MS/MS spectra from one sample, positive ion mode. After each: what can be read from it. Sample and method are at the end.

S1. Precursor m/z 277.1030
56.049  6 C3H6N+;
84.044  100 C4H6NO+;
85.027  4;
102.055  75 C4H8NO2+ (piece *CCC(N)C(=O)O);
103.058  5;
116.071  5;
130.050  100 C5H8NO3+ (piece *C(=O)CCC(N)C(=O)O);
131.051  12;
148.059  77;
149.059  4 C9H9O2+;
168.067  18;
196.057  10;
207.100  7;
208.067  5;
214.069  15;
260.073  13
Annotation?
[M+H]+ of .gamma.-Glutamyl-L-glutamic Acid (C10H16N2O7); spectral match. O=C(O)C(N)CCC(=O)NC(CCC(=O)O)C(=O)O. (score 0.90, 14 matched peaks). RT 88 s.

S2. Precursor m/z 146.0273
55.057  6;
56.049  21 C3H6N+ (loss of C2H2O2S);
58.994  29;
60.043  17 C2H6NO+ (loss of C3H2OS);
60.081  18;
61.081  8;
67.055  5 C5H7+ (loss of HNO2S);
68.049  7 C4H6N+ (loss of CH2O2S);
72.081  6;
74.021  5;
77.006  7 C2H5OS+ (loss of C3H3NO);
84.044  92 C4H6NO+ (loss of CH2OS);
84.081  5;
85.047  7;
85.065  9;
86.992  5;
87.044  42 C4H7O2+ (loss of CHNS);
90.056  7;
95.051  5;
100.021  100 C4H6NS+ (loss of CH2O2);
100.075  6;
102.055  15 C4H8NO2+ (loss of CS);
146.025  16 C5H8NO2S+ precursor
What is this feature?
The ion is C5H8NO2S+. Likely class: Carboxylic acids and derivatives. May be an in-source fragment. Confidence 1.00. RT 89 s.

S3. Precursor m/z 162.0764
56.049  34 C3H6N+;
60.080  27;
84.044  100 C4H6NO+ (loss of C2H6O3);
85.028  17 C4H5O2+ (loss of C2H7NO2);
85.047  8;
98.057  8;
102.092  8;
103.039  23 C4H7O3+ (loss of C2H5NO);
116.071  33 C5H10NO2+ (loss of CH2O2);
130.048  9
Which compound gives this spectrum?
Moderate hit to Glutamic acid gamma methyl ester, COC(=O)CCC(N)C(=O)O; C6H11NO4 as [M+H]+. The formula is firmer than the structure. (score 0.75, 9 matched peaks). RT 93 s.

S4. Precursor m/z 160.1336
55.054  9 C4H7+;
56.049  16 C3H6N+;
60.080  19 C3H10N+;
83.048  4 C5H7O+ (loss of C3H11NO);
84.044  100 C4H6NO+ (loss of C4H12O);
101.060  18 C5H9O2+ (loss of C3H9N);
103.038  5;
116.071  25 C5H10NO2+ (loss of C3H8);
130.049  7;
160.134  20 C8H18NO2+ precursor
What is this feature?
The ion is C8H18NO2+. Confidence 1.00. RT 96 s.

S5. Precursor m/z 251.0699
76.020  10;
84.044  100 C4H6NO+;
85.044  12;
86.986  9;
100.018  11;
102.055  13 C4H8NO2+;
122.027  36 C3H8NO2S+;
124.027  5;
130.050  53 C5H8NO3+;
142.035  9;
170.023  6;
186.018  6;
188.042  15 C6H8N2O5+•;
189.040  5;
190.036  9;
234.038  10
Annotation?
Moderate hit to gamma-Glutamylcysteine, NC(CCC(=O)NC(CS)C(=O)O)C(=O)O; C8H14N2O5S as [M+H]+. The formula is firmer than the structure. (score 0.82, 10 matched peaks). RT 96 s.

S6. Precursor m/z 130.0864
56.048  11;
84.044  100 C4H6NO+ (loss of C2H6O);
84.080  95 C5H10N+ (loss of CH2O2);
85.048  5;
85.085  4;
90.055  58 C3H8NO2+ (loss of C3H4);
130.086  10 C6H12NO2+ precursor
What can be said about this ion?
The ion is C6H12NO2+. Confidence 1.00. RT 98 s.

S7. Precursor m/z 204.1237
60.081  18 C3H10N+;
85.029  100 C4H5O2+;
86.031  10;
145.050  6 C6H9O4+ (loss of C3H9N);
204.124  8 C9H18NO4+ precursor
Best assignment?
Best ion formula, uncertain: C9H18NO4+. This ion alone may not settle the call. Confidence 0.54. RT 105 s.

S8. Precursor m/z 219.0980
55.055  11 C4H7+;
70.030  5;
72.081  57 C4H10N+;
84.045  100 C4H6NO+;
84.080  18 C5H10N+;
90.054  45 C3H8NO2+;
101.003  8;
102.055  14 C4H8NO2+;
104.999  5;
110.060  5 C6H8NO+;
128.065  5;
130.051  29;
156.066  49;
156.099  9;
157.073  11;
184.056  6;
202.071  30 C8H12NO5+ (loss of NH3)
What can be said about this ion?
C8H15N2O5+; most likely C8H14N2O5 as [M+H]+. No structure assigned. Confidence 0.98. RT 110 s.
Chance of each structure for C8H14N2O5 [M+H]+: CC(NC(=O)CCC(N)C(=O)O)C(=O)O 0.37; other 0.63

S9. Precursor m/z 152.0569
82.039  2;
109.051  3 C4H5N4+ (loss of HNCO);
110.035  26 C4H4N3O+ (loss of CH2N2);
135.029  44 C5H3N4O+ (loss of NH3);
136.035  3;
152.057  100 C5H6N5O+ precursor
What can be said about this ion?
The ion is C5H6N5O+. Confidence 1.00. RT 112 s.

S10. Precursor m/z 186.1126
67.052  6;
70.062  4;
71.049  8;
84.045  4;
84.080  100 C5H10N+;
85.084  13;
86.097  7;
126.092  85 C7H12NO+ (loss of C2H4O2);
130.087  10 C6H12NO2+ (loss of C3H4O);
168.101  17 C9H14NO2+ (loss of H2O);
186.113  55 C9H16NO3+ precursor
Which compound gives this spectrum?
Level 3: related to the [M+H]+ ion of 1-acetylpiperidine-2-carboxylic acid, CC(=O)N1CCCCC1C(=O)O, with +CH2 (+14.0157 Da). Ion C9H16NO3+, neutral C9H15NO3. Most simply one more CH2 (methylated form or homolog), position undetermined. The scaffold is a hypothesis. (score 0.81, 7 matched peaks). RT 113 s.

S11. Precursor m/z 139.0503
93.044  39 C5H5N2+ (loss of CH2O2);
95.061  17 C5H7N2+ (loss of CO2);
121.039  100 C6H5N2O+ (loss of H2O);
122.042  5;
139.050  65 C6H7N2O2+ precursor
What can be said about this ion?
Neutral formula C6H6N2O2 ([M+H]+); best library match Urocanic acid, SMILES O=C(O)C=Cc1cnc[nH]1. RT 116 s.

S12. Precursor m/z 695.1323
136.062  79 C5H6N5+;
137.064  4;
348.070  100;
349.073  18
Which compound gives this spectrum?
The ion is C20H29N10O14P2+. Confidence 0.98. RT 116 s.

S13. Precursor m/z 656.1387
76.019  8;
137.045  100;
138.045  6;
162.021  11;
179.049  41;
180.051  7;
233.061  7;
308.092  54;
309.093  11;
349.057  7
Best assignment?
No annotation. RT 119 s.

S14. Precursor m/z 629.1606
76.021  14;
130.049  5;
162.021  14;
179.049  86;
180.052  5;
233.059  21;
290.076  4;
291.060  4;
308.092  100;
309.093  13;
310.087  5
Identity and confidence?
Unassigned. RT 123 s.

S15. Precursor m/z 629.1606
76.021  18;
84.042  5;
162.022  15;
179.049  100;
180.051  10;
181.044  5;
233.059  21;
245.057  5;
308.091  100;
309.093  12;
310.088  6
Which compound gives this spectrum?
No annotation. RT 123 s.

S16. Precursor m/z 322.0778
56.047  6;
84.044  79 C4H6NO+;
85.028  17 C4H5O2+;
85.049  9;
102.052  29;
127.041  6;
130.049  43;
131.056  6;
156.029  25 C6H6NO4+;
158.027  6;
166.050  9 C8H8NO3+;
174.041  10;
184.061  10;
194.044  76 C9H8NO4+;
195.049  7;
212.055  100 C9H10NO5+;
213.059  10;
215.043  5;
222.037  21;
226.036  10;
230.061  5;
240.052  26;
241.055  5;
258.067  17;
276.065  5;
290.163  4
What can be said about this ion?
C11H16NO10+; most likely C11H15NO10 as [M+H]+. No structure assigned. Confidence 0.97. RT 123 s.
Chance of each structure for C11H15NO10 [M+H]+: O=C(O)CCC(NC(=O)CC(O)(CC(=O)O)C(=O)O)C(=O)O 0.30; O=C(O)CCC(NC(=O)C(O)(CC(=O)O)CC(=O)O)C(=O)O 0.23; NC(CCC(=O)O)C(=O)OC(CC(=O)O)(CC(=O)O)C(=O)O 0.05; other 0.42

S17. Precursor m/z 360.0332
70.065  14 C4H8N+;
85.074  13;
111.007  11 C5H3O3+;
133.057  19;
137.048  7;
145.097  5;
147.114  28;
152.059  100;
169.035  20;
185.999  8;
327.138  4;
345.028  9;
360.032  8 C11H15KNO10+ precursor
Best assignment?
C11H15KNO10+; most likely C11H15NO10 as [M+K]+. No structure assigned. This ion alone may not settle the call. Confidence 0.90. RT 126 s.

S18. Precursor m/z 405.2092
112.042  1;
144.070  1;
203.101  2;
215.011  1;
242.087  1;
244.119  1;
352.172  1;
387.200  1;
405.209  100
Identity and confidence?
Unknown. RT 130 s.

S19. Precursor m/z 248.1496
60.079  10;
85.028  100 C4H5O2+;
87.043  9;
100.021  6;
103.038  17 C4H7O3+;
144.105  5;
248.151  26 C11H22NO5+ precursor
What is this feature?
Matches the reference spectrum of CAR 4:0;O: C11H21NO5, ion [M+H]+. The places of the oxygens and of any double bond are not determined. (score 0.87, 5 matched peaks). RT 134 s.

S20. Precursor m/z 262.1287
60.080  20 C3H10N+;
61.083  7;
85.029  100 C4H5O2+;
101.022  7;
103.036  13;
122.023  5 C6H4NO2+;
150.054  6 C8H8NO2+;
167.081  4;
182.067  5;
185.040  7;
203.058  11;
219.119  4;
262.128  31 C11H20NO6+ precursor
What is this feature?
acylcarnitine; CAR 4:1;O2; C11H19NO6; [M+H]+. The places of the oxygens and of any double bond are not determined. RT 138 s.

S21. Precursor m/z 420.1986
60.045  12 C2H6NO+;
74.060  6 C3H8NO+;
84.045  5 C4H6NO+;
116.070  44 C5H10NO2+;
126.055  22 C6H8NO2+;
138.055  17 C7H8NO2+;
144.065  16 C6H10NO3+;
186.076  25 C8H12NO4+;
192.031  6;
199.105  11;
204.086  14 C8H14NO5+;
214.016  5;
217.118  100 C9H17N2O4+;
218.121  15;
259.038  9
Which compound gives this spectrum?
C17H30N3O9+; most likely C17H29N3O9 as [M+H]+. No structure assigned. Confidence 0.98. RT 138 s.
Chance of each structure for C17H29N3O9 [M+H]+: CC(=O)NC1C(OC(C)C(N)C(=O)N2CCCC2C(=O)O)OC(CO)C(O)C1O (in silico) 0.20; other 0.80

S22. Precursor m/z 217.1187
56.049  8 C3H6N+;
69.070  4 C5H9+;
70.065  8 C4H8N+;
74.061  19 C3H8NO+;
84.043  4;
86.096  100 C5H12N+;
87.098  6;
116.070  37 C5H10NO2+;
156.047  8
What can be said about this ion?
The ion is C9H17N2O4+. Confidence 1.00. RT 140 s.

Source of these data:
Source: Homo sapiens
MS platform: 6545 Q-TOF LC/MS
This injection: strain: A549; material: lung cancer cell lysate
Data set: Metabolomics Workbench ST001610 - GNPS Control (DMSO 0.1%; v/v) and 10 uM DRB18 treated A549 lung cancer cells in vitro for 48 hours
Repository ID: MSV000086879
